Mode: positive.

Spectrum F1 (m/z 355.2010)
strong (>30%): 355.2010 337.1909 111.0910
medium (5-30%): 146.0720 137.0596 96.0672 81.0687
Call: Composition C21H27N2O3+; not identified further. (p = 0.99). Eluted at 578 s.
Annotated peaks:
  355.2010 C21H27N2O3+ precursor
  337.1909 C21H25N2O2+ (H2O lost)
  146.0720 C10H10O+•
  137.0596 C8H9O2+
  111.0910 C6H11N2+
  81.0687 C6H9+

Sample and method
Organism: Dictyota pulchella
Instrument: impact II
Preparation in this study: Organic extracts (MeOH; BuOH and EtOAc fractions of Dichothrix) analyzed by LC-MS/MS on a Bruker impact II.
Title: Sea Urchin Feeding studies
